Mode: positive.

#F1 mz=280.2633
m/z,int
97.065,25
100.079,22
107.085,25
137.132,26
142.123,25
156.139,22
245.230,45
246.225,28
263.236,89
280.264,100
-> The ion is C18H34NO+. (p = 0.94). It comes off at 6.8 min.
Peak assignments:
- 97.065 = C6H9O+
- 107.085 = C8H11+
- 137.132 = C10H17+
- 142.123 = C8H16NO+
- 156.139 = C9H18NO+
- 263.236 = C18H31O+ (NH3 lost)
- 280.264 = C18H34NO+ (precursor)

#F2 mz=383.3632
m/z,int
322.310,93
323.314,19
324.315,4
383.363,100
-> C23H47N2O2+; most likely C23H46N2O2 as [M+H]+. No structure assigned. (p = 0.97). It comes off at 6.0 min.
Peak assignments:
- 322.310 = C21H40NO+ (C2H7NO lost)
- 383.363 = C23H47N2O2+ (precursor)
Chance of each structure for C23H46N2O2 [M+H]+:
- CCCCCCCCC=CCCCCCCCC(=O)NCCC[N+](C)(C)[O-] 34%
- something else 66%

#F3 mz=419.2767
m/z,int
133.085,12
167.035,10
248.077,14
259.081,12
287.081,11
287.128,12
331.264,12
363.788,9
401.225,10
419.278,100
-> Unassigned. It comes off at 6.5 min.

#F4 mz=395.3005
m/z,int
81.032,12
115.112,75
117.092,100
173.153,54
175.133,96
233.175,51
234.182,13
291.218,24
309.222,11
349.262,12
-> C20H43O7+; most likely C20H42O7 as [M+H]+. No structure assigned. (p = 0.95). It comes off at 7.4 min.
Peak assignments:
- 81.032 = C5H5O+
- 115.112 = C7H15O+
- 117.092 = C6H13O2+
- 173.153 = C10H21O2+
- 175.133 = C9H19O3+
- 233.175 = C12H25O4+
- 291.218 = C15H31O5+
- 349.262 = C18H37O6+ (C2H6O lost)
Chance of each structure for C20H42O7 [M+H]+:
- CCOCC(C)OCC(C)OCC(C)OCC(C)OCC(C)OCC(C)O 30%
- CCOC(C)COC(C)COC(C)COC(C)COC(C)COC(C)CO 30%
- something else 40%

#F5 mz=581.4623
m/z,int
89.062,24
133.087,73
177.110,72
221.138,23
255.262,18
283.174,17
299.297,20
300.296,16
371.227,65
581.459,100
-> C31H65O9+; most likely C31H64O9 as [M+H]+. No structure assigned. Class: Organooxygen compounds. (p = 0.91). It comes off at 7.6 min.
Peak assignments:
- 283.174 = C12H27O7+
- 299.297 = C19H39O2+
- 371.227 = C16H35O9+
- 581.459 = C31H65O9+ (precursor)
Chance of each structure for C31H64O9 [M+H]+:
- CCCCCCCCCCCCCCCOCCOCCOCCOCCOCCOCCOCCOCCO 28%
- something else 72%

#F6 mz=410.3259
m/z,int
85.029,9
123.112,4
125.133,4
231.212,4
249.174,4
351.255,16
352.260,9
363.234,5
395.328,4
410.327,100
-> Level 3: CAR 17:2 | C24H43NO4 | [M+H]+. It comes off at 5.8 min.
Peak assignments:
- 85.029 = C4H5O2+
- 125.133 = C9H17+
- 231.212 = C17H27+
- 351.255 = C21H35O4+ (C3H9N lost)
- 410.327 = C24H44NO4+ (precursor)

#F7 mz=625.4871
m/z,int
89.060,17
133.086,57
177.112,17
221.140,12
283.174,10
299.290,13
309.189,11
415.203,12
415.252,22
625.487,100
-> C33H69O10+; most likely C33H68O10 as [M+H]+. No structure assigned. (p = 0.93). It comes off at 7.6 min.
Peak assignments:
- 89.060 = C4H9O2+
- 133.086 = C6H13O3+
- 177.112 = C8H17O4+
- 221.140 = C10H21O5+
- 283.174 = C12H27O7+
- 309.189 = C14H29O7+
- 415.252 = C18H39O10+
- 625.487 = C33H69O10+ (precursor)
Chance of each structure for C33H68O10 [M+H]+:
- CCCCCCCCCCCCCCCOCCOCCOCCOCCOCCOCCOCCOCCOCCO 34%
- something else 66%

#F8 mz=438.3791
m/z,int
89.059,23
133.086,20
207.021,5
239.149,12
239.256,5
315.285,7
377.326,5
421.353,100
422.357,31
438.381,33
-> C23H52NO6+; most likely C23H48O6 as [M+NH4]+. No structure assigned. (p = 0.93). It comes off at 7.0 min.
Peak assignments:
- 239.149 = C10H23O6+
- 377.326 = C21H45O5+ (C2H7NO lost)
- 421.353 = C23H49O6+ (NH3 lost)
- 438.381 = C23H52NO6+ (precursor)
Chance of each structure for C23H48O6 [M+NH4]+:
- 2-[2-[2-[2-(2-tridecoxyethoxy)ethoxy]ethoxy]ethoxy]ethanol, CCCCCCCCCCCCCOCCOCCOCCOCCOCCO 37%
- CCCCCCCCCCC(C)COCCOCCOCCOCCOCCO (in silico) 3%
- something else 60%

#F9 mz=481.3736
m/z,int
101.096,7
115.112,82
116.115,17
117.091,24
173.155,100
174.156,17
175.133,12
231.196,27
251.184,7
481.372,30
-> C25H53O8+; most likely C25H52O8 as [M+H]+. No structure assigned. (p = 0.97). It comes off at 6.0 min.
Peak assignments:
- 101.096 = C6H13O+
- 115.112 = C7H15O+
- 117.091 = C6H13O2+
- 173.155 = C10H21O2+
- 175.133 = C9H19O3+
- 231.196 = C13H27O3+
- 251.184 = C12H27O5+
- 481.372 = C25H53O8+ (precursor)
Chance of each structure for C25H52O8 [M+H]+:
- CCCCOCC(C)OCC(C)OCC(C)OCC(C)OCC(C)OCC(C)OCC(C)O 15%
- CC(C)COC(C)COC(C)COC(C)COC(C)COC(C)COC(C)COC(C)CO 15%
- CCCCOC(C)COC(C)COC(C)COC(C)COC(C)COC(C)COC(C)CO 6%
- CCC(C)OCC(C)OCC(C)OCC(C)OCC(C)OCC(C)OCC(C)OCC(C)O 4%
- something else 60%

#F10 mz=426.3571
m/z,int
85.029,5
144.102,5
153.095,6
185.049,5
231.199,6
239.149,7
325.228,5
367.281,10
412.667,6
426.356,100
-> [M+H]+ of CAR 18:1, C25H47NO4 (rule-based lipid annotation). It comes off at 6.3 min.
Peak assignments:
- 85.029 = C4H5O2+
- 144.102 = C7H14NO2+
- 367.281 = C22H39O4+ (C3H9N lost)
- 426.356 = C25H48NO4+ (precursor)

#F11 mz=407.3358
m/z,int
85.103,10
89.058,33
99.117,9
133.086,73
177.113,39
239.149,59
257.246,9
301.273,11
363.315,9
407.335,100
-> [M+H]+ of C22H46O6. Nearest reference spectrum Laureth-5, CCCCCCCCCCCCOCCOCCOCCOCCOCCO; the fit is partial, so an isomer is as likely. The spectrum does not place double bonds or branches. It comes off at 6.6 min.
Peak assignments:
- 99.117 = C7H15+
- 239.149 = C10H23O6+
- 407.335 = C22H47O6+ (precursor)

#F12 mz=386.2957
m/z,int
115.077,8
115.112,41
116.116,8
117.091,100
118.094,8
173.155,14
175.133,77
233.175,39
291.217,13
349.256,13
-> No confident match or formula. It comes off at 7.3 min.

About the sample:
Sample origin: Homo sapiens
Mass spectrometer: maXis
Study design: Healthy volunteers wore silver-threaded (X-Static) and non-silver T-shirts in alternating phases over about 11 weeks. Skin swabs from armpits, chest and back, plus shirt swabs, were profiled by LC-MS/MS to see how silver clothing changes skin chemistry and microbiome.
Time: Week 9
Method: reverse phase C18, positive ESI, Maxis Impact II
Material: skin swab, armpit
Clinical group: healthy
Dataset: Lululemon clothes study
